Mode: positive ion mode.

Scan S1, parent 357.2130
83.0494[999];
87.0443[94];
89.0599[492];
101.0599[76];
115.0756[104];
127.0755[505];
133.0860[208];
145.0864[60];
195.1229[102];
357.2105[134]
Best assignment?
Likely formula C15H32O9 ([M+H]+, ion C15H33O9+). Likely class: Organooxygen compounds. Confidence 0.99. Elutes at 121 s.
Peak assignments: 357.2105: C15H33O9+ precursor; 195.1229: C8H19O5+; 145.0864: C7H13O3+; 133.0860: C6H13O3+; 127.0755: C7H11O2+; 115.0756: C6H11O2+; 101.0599: C5H9O2+; 89.0599: C4H9O2+; 87.0443: C4H7O2+; 83.0494: C5H7O+

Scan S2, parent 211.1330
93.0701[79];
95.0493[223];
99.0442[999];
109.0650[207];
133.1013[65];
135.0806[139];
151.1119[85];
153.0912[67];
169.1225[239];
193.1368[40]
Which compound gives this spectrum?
Ion formula C12H19O3+; adduct and structure open. Confidence 1.00. Elutes at 121 s.
Peak assignments: 169.1225: C10H17O2+; 153.0912: C9H13O2+; 151.1119: C10H15O+; 135.0806: C9H11O+; 133.1013: C10H13+; 109.0650: C7H9O+; 99.0442: C5H7O2+; 95.0493: C6H7O+; 93.0701: C7H9+

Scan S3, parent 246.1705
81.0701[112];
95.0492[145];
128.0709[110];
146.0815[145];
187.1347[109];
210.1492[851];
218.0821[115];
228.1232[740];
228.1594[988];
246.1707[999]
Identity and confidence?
Ion formula C12H24NO4+; adduct and structure open. Confidence 0.95. Elutes at 122 s.
Peak assignments: 246.1707: C12H24NO4+ precursor; 228.1594: C12H22NO3+; 210.1492: C12H20NO2+; 146.0815: C6H12NO3+; 128.0709: C6H10NO2+; 95.0492: C6H7O+; 81.0701: C6H9+

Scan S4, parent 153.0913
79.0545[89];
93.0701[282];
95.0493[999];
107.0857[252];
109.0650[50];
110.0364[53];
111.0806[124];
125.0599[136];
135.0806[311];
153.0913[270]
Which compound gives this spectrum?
Ion formula C9H13O2+; adduct and structure open. Confidence 1.00. Elutes at 124 s.
Peak assignments: 153.0913: C9H13O2+ precursor; 135.0806: C9H11O+; 125.0599: C7H9O2+; 111.0806: C7H11O+; 109.0650: C7H9O+; 107.0857: C8H11+; 95.0493: C6H7O+; 93.0701: C7H9+; 79.0545: C6H7+

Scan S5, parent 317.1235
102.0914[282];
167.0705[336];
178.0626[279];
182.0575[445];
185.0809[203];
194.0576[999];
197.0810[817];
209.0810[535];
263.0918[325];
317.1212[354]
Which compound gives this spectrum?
Likely formula C14H20O8 ([M+H]+, ion C14H21O8+). Confidence 0.97. Elutes at 127 s.
Peak assignments: 317.1212: C14H21O8+ precursor; 263.0918: C14H15O5+; 209.0810: C11H13O4+; 197.0810: C10H13O4+; 194.0576: C10H10O4+•; 185.0809: C9H13O4+; 182.0575: C9H10O4+•; 178.0626: C10H10O3+•; 167.0705: C9H11O3+

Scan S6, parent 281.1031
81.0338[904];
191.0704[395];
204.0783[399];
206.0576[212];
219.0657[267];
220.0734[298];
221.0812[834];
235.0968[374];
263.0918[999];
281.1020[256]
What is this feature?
Ion formula C14H17O6+; adduct and structure open. Confidence 0.99. Elutes at 127 s.
Peak assignments: 281.1020: C14H17O6+ precursor; 263.0918: C14H15O5+; 235.0968: C13H15O4+; 221.0812: C12H13O4+; 220.0734: C12H12O4+•; 219.0657: C12H11O4+; 206.0576: C11H10O4+•; 204.0783: C12H12O3+•; 191.0704: C11H11O3+; 81.0338: C5H5O+

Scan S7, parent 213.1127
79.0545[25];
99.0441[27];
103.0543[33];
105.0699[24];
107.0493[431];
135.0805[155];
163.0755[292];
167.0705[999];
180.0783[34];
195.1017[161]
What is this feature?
Ion formula C11H17O4+; adduct and structure open. Likely class: Phenols. Confidence 1.00. Elutes at 127 s.
Peak assignments: 195.1017: C11H15O3+; 167.0705: C9H11O3+; 163.0755: C10H11O2+; 135.0805: C9H11O+; 107.0493: C7H7O+

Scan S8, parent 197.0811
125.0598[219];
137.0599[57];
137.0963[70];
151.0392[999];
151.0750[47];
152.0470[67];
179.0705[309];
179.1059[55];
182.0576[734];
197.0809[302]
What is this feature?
Ion formula C10H13O4+; adduct and structure open. Confidence 1.00. Elutes at 127 s.
Peak assignments: 197.0809: C10H13O4+ precursor; 182.0576: C9H10O4+•; 179.0705: C10H11O3+; 151.0750: C9H11O2+; 151.0392: C8H7O3+; 137.0599: C8H9O2+; 125.0598: C7H9O2+

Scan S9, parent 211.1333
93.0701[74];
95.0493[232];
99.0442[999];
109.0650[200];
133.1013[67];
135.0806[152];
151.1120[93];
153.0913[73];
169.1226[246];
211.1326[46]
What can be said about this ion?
Ion formula C12H19O3+; adduct and structure open. Confidence 1.00. Elutes at 129 s.
Peak assignments: 211.1326: C12H19O3+ precursor; 169.1226: C10H17O2+; 153.0913: C9H13O2+; 151.1120: C10H15O+; 135.0806: C9H11O+; 133.1013: C10H13+; 109.0650: C7H9O+; 99.0442: C5H7O2+; 95.0493: C6H7O+; 93.0701: C7H9+

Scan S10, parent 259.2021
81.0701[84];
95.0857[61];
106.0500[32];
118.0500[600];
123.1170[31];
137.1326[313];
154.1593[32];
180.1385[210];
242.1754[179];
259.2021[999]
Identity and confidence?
Level 4: C13H26N2O3 | [M+H]+. Elutes at 133 s.
Peak assignments: 259.2021: C13H27N2O3+ precursor; 242.1754: C13H24NO3+; 180.1385: C11H18NO+; 154.1593: C10H20N+; 137.1326: C10H17+; 123.1170: C9H15+; 118.0500: C4H8NO3+; 106.0500: C3H8NO3+; 95.0857: C7H11+; 81.0701: C6H9+

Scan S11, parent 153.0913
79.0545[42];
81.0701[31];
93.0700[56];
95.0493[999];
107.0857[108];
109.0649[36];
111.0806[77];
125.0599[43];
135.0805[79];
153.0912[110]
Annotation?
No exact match. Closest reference: 2-Propylphenol, CCCc1ccccc1O ([M+H]+ 137.0961), shifted by +15.9949 (+O). (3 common, 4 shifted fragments) That gives C9H12O2 ([M+H]+). Suggests an extra oxygen (hydroxylated or oxidized form). The scaffold is a hypothesis. Elutes at 133 s.
Peak assignments: 153.0912: C9H13O2+ precursor; 125.0599: C7H9O2+; 111.0806: C7H11O+; 109.0649: C7H9O+; 95.0493: C6H7O+; 93.0700: C7H9+; 81.0701: C6H9+

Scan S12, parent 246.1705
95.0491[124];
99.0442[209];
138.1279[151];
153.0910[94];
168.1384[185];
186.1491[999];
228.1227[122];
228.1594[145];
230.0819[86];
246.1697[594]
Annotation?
Ion formula C12H24NO4+; adduct and structure open. Confidence 0.98. Elutes at 134 s.
Peak assignments: 246.1697: C12H24NO4+ precursor; 228.1594: C12H22NO3+; 186.1491: C10H20NO2+; 168.1384: C10H18NO+; 153.0910: C9H13O2+; 138.1279: C9H16N+; 99.0442: C5H7O2+; 95.0491: C6H7O+

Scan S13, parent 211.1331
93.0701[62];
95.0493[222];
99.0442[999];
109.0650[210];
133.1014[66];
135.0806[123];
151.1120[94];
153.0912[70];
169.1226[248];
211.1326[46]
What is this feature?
Ion formula C12H19O3+; adduct and structure open. Confidence 1.00. Elutes at 134 s.
Peak assignments: 211.1326: C12H19O3+ precursor; 169.1226: C10H17O2+; 153.0912: C9H13O2+; 151.1120: C10H15O+; 135.0806: C9H11O+; 133.1014: C10H13+; 109.0650: C7H9O+; 99.0442: C5H7O2+; 95.0493: C6H7O+; 93.0701: C7H9+

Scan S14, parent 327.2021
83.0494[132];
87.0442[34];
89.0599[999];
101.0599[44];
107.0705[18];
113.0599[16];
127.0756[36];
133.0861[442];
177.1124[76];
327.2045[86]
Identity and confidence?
Ion formula C14H31O8+; adduct and structure open. Likely class: Organooxygen compounds. Confidence 0.99. Elutes at 135 s.
Peak assignments: 327.2045: C14H31O8+ precursor; 177.1124: C8H17O4+; 133.0861: C6H13O3+; 101.0599: C5H9O2+; 89.0599: C4H9O2+; 83.0494: C5H7O+

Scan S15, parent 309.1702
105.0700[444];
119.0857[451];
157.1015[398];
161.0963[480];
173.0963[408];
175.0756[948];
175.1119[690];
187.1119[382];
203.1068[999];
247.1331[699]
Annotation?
Ion formula C17H25O5+; adduct and structure open. Confidence 0.97. Elutes at 136 s.
Peak assignments: 247.1331: C15H19O3+; 203.1068: C13H15O2+; 187.1119: C13H15O+; 175.1119: C12H15O+; 175.0756: C11H11O2+; 173.0963: C12H13O+; 161.0963: C11H13O+; 157.1015: C12H13+; 119.0857: C9H11+; 105.0700: C8H9+

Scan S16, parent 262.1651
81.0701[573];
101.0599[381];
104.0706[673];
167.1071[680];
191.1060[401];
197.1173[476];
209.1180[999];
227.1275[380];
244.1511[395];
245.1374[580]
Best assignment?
Ion formula C12H24NO5+; adduct and structure open. Confidence 1.00. Elutes at 138 s.
Peak assignments: 227.1275: C12H19O4+; 209.1180: C12H17O3+; 197.1173: C11H17O3+; 191.1060: C12H15O2+; 167.1071: C10H15O2+; 101.0599: C5H9O2+; 81.0701: C6H9+

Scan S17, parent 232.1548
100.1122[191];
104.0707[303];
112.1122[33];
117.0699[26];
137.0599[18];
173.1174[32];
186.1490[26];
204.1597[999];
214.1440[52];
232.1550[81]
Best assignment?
Ion formula C11H22NO4+; adduct and structure open. Confidence 0.99. Elutes at 139 s.
Peak assignments: 232.1550: C11H22NO4+ precursor; 214.1440: C11H20NO3+; 204.1597: C10H22NO3+; 104.0707: C4H10NO2+; 100.1122: C6H14N+

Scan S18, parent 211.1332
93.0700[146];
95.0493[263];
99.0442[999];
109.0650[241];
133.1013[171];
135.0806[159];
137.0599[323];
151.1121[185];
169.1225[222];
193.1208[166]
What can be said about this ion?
Ion formula C12H19O3+; adduct and structure open. Confidence 1.00. Elutes at 140 s.
Peak assignments: 169.1225: C10H17O2+; 151.1121: C10H15O+; 137.0599: C8H9O2+; 135.0806: C9H11O+; 133.1013: C10H13+; 109.0650: C7H9O+; 99.0442: C5H7O2+; 95.0493: C6H7O+; 93.0700: C7H9+

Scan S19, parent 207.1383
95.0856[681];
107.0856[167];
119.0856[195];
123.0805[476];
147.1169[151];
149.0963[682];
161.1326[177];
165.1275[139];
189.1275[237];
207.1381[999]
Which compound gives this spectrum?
Ion formula C13H19O2+; adduct and structure open. Confidence 1.00. Elutes at 143 s.
Peak assignments: 207.1381: C13H19O2+ precursor; 189.1275: C13H17O+; 165.1275: C11H17O+; 161.1326: C12H17+; 149.0963: C10H13O+; 147.1169: C11H15+; 123.0805: C8H11O+; 119.0856: C9H11+; 107.0856: C8H11+; 95.0856: C7H11+

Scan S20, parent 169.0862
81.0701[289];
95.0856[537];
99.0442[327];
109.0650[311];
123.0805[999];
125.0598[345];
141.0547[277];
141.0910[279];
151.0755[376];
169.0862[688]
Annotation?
Ion formula C9H13O3+; adduct and structure open. Confidence 0.99. Elutes at 144 s.
Peak assignments: 169.0862: C9H13O3+ precursor; 151.0755: C9H11O2+; 141.0910: C8H13O2+; 141.0547: C7H9O3+; 125.0598: C7H9O2+; 123.0805: C8H11O+; 109.0650: C7H9O+; 99.0442: C5H7O2+; 95.0856: C7H11+; 81.0701: C6H9+

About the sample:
Species named by the depositors: Homo sapiens
Mass spectrometer: Q Exactive
Preparation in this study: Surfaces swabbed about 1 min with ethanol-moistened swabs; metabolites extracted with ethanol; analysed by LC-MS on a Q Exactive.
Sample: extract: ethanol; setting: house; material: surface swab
Dataset: Homechem LCMS data
